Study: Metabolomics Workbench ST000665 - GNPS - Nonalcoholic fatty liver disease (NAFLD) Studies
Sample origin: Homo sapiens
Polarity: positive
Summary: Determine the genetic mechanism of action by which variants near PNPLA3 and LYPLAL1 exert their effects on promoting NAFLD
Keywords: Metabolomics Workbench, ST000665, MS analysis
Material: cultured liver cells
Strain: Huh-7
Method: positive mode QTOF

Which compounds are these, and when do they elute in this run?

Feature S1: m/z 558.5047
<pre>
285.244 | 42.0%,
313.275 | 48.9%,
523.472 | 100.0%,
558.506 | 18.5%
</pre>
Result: Ion formula probably C33H68NO5+. RT = 7.45 min.
Peaks:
  558.506 C33H68NO5+ (precursor)
  523.472 C33H63O4+ (loss of H2O + NH3)
  313.275 C19H37O3+
  285.244 C17H33O3+

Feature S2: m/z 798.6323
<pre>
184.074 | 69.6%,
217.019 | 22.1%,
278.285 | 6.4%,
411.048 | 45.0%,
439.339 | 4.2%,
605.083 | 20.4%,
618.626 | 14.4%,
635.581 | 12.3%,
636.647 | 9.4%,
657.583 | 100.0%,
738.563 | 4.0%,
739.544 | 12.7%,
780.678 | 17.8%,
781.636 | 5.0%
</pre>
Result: ether phosphatidylcholine; PC O-38:3; C46H88NO7P; [M+H]+. Only the total of carbons and double bonds is known. RT = 8.03 min.
Peaks:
  657.583 C43H77O4+
  636.647 C45H82N+
  635.581 C44H75O2+
  278.285 C19H36N+
  184.074 C5H15NO4P+

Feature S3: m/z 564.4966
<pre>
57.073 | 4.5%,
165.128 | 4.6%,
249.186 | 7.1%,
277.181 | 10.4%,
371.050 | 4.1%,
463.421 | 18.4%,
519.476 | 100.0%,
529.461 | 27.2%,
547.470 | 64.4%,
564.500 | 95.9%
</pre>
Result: Ion formula probably C35H66NO4+. Confidence 0.53. RT = 7.84 min.
Peaks:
  564.500 C35H66NO4+ (precursor)
  547.470 C35H63O4+ (loss of NH3)
  529.461 C35H61O3+ (loss of H2O + NH3)
  519.476 C34H63O3+ (loss of CH3NO)
  463.421 C33H53N+•
  277.181 C17H25O3+
  249.186 C16H25O2+
  165.128 C11H17O+

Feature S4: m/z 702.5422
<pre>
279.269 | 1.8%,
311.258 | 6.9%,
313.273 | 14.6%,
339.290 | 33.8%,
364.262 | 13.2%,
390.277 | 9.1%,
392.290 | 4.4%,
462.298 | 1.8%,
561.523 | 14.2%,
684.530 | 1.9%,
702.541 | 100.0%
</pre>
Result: C39H77NO7P+; most likely C39H76NO7P as [M+H]+. No structure assigned. Class: Glycerophospholipids. Confidence 1.00. RT = 7.29 min.
Peaks:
  702.541 C39H77NO7P+ (precursor)
  684.530 C39H75NO6P+ (loss of H2O)
  561.523 C37H69O3+
  462.298 C23H45NO6P+
  390.277 C20H41NO4P+
  339.290 C21H39O3+
  313.273 C19H37O3+
  311.258 C19H35O3+
  279.269 C19H35O+

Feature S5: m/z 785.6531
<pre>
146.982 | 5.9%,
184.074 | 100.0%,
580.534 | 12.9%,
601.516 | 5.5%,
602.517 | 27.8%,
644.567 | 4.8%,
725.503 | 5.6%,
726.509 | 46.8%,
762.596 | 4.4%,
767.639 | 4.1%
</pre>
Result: Lipid SM 40:2;O2 (C45H89N2O6P, [M+H]+); chains and positions are not fixed. Confidence 0.98. RT = 7.42 min.
Peaks:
  767.639 C45H88N2O5P+ (loss of H2O)
  184.074 C5H15NO4P+

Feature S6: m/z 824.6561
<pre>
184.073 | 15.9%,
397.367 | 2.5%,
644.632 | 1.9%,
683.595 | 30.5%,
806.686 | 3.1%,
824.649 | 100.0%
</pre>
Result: Level 3: PC O-40:4 | C48H90NO7P | [M+H]+. RT = 8.11 min.
Peaks:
  824.649 C48H91NO7P+ (precursor)
  644.632 C43H82NO2+
  397.367 C25H49O3+
  184.073 C5H15NO4P+

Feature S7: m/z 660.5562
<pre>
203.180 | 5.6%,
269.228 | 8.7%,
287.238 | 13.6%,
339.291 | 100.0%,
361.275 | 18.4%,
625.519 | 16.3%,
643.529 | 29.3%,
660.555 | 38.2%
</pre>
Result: [M+NH4]+ of DG 18:1_20:4, C41H70O5 (rule-based lipid annotation). Chain lengths come from the fragments; sn-positions and double-bond positions are open. RT = 7.67 min.
Peaks:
  660.555 C41H74NO5+ (precursor)
  643.529 C41H71O5+ (loss of NH3)
  625.519 C41H69O4+ (loss of H2O + NH3)
  361.275 C23H37O3+
  339.291 C21H39O3+
  287.238 C20H31O+
  269.228 C20H29+
  203.180 C15H23+

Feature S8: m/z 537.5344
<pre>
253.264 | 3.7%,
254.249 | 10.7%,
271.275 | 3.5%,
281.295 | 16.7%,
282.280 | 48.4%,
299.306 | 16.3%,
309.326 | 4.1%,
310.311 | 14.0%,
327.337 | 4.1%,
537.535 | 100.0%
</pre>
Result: Ion formula C34H69N2O2+; adduct and structure open. Class: Fatty Acyls. Confidence 1.00. RT = 7.33 min.
Peaks:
  537.535 C34H69N2O2+ (precursor)
  327.337 C20H43N2O+
  310.311 C20H40NO+
  309.326 C20H41N2+
  299.306 C18H39N2O+
  282.280 C18H36NO+
  281.295 C18H37N2+
  271.275 C16H35N2O+
  254.249 C16H32NO+
  253.264 C16H33N2+

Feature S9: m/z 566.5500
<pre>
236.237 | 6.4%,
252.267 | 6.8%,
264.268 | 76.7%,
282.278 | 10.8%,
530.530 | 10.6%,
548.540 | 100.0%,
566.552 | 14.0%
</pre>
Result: ceramide; Cer 18:1;O2/18:0; C36H71NO3; [M+H]+. Double-bond positions are not determined. RT = 7.53 min.
Peaks:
  566.552 C36H72NO3+ (precursor)
  548.540 C36H70NO2+ (loss of H2O)
  530.530 C36H68NO+ (loss of 2 H2O)
  282.278 C18H36NO+
  264.268 C18H34N+
  252.267 C17H34N+
  236.237 C16H30N+

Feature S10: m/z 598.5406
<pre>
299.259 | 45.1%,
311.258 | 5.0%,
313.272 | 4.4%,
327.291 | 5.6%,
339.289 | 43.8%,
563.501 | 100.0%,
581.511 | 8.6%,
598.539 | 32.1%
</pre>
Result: DG 15:0_18:1, C36H68O5, [M+NH4]+; diacylglycerol by its class-specific fragments. Double-bond positions are not determined. RT = 7.70 min.
Peaks:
  598.539 C36H72NO5+ (precursor)
  581.511 C36H69O5+ (loss of NH3)
  563.501 C36H67O4+ (loss of H2O + NH3)
  339.289 C21H39O3+
  327.291 C20H39O3+
  313.272 C19H37O3+
  311.258 C19H35O3+
  299.259 C18H35O3+

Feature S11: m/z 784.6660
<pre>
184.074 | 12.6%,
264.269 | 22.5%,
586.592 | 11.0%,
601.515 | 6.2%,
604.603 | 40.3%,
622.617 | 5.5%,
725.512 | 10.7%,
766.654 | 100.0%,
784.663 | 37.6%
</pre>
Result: C46H90NO8+; most likely C46H89NO8 as [M+H]+. No structure assigned. Class: Sphingolipids. Confidence 1.00. RT = 7.98 min.
Peaks:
  784.663 C46H90NO8+ (precursor)
  766.654 C46H88NO7+ (loss of H2O)
  622.617 C40H80NO3+
  604.603 C40H78NO2+
  586.592 C40H76NO+
  264.269 C18H34N+
  184.074 C9H12O4+•

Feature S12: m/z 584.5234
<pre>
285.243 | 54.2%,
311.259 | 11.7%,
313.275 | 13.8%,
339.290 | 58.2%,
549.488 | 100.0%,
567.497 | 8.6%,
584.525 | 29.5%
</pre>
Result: Head-group and chain ions give diacylglycerol: DG 14:0_18:1, C35H66O5, [M+NH4]+. RT = 7.50 min.
Peaks:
  584.525 C35H70NO5+ (precursor)
  567.497 C35H67O5+ (loss of NH3)
  549.488 C35H65O4+ (loss of H2O + NH3)
  339.290 C21H39O3+
  313.275 C19H37O3+
  311.259 C19H35O3+
  285.243 C17H33O3+

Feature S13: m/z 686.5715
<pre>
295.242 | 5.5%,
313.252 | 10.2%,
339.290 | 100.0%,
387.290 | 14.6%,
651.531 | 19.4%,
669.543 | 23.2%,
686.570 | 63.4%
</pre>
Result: Head-group and chain ions give diacylglycerol: DG 18:1_22:5, C43H72O5, [M+NH4]+. RT = 7.93 min.
Peaks:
  686.570 C43H76NO5+ (precursor)
  669.543 C43H73O5+ (loss of NH3)
  387.290 C25H39O3+
  339.290 C21H39O3+
  313.252 C22H33O+
  295.242 C22H31+

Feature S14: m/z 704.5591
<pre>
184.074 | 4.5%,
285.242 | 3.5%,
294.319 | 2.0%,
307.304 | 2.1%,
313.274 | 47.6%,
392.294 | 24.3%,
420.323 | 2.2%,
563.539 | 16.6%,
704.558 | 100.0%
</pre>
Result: Ion formula C39H79NO7P+; adduct and structure open. Class: Glycerophospholipids. Confidence 1.00. RT = 7.77 min.
Peaks:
  704.558 C39H79NO7P+ (precursor)
  563.539 C37H71O3+
  420.323 C22H47NO4P+
  392.294 C20H43NO4P+
  313.274 C19H37O3+
  285.242 C17H33O3+
  184.074 C5H15NO4P+

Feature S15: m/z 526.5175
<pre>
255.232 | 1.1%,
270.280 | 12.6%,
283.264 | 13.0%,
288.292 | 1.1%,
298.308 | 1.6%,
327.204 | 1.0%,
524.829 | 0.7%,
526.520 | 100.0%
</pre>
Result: Ion formula C33H68NO3+; adduct and structure open. Confidence 0.99. RT = 7.91 min.
Peaks:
  526.520 C33H68NO3+ (precursor)
  283.264 C18H35O2+
  270.280 C17H36NO+
  255.232 C16H31O2+

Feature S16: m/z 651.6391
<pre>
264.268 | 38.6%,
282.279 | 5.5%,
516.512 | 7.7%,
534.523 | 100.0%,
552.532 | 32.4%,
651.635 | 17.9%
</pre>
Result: Lipid Cer 41:2;O2 (C41H79NO3, [M+NH4]+); chains and positions are not fixed. Confidence 0.91. RT = 7.22 min.
Peaks:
  651.635 C41H83N2O3+ (precursor)
  552.532 C35H70NO3+ (loss of C6H13N)
  534.523 C35H68NO2+
  282.279 C18H36NO+
  264.268 C18H34N+

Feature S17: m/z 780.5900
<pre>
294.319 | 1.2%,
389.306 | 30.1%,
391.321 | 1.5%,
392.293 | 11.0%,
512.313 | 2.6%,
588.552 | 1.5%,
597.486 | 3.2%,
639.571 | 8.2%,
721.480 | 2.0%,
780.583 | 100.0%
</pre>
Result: C45H82NO7P, [M+H]+: PE O-40:5 or an isomer (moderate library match). Compound class: ether phosphatidylethanolamine. RT = 7.77 min.
Peaks:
  780.583 C45H83NO7P+ (precursor)
  639.571 C43H75O3+
  512.313 C27H47NO6P+
  389.306 C25H41O3+
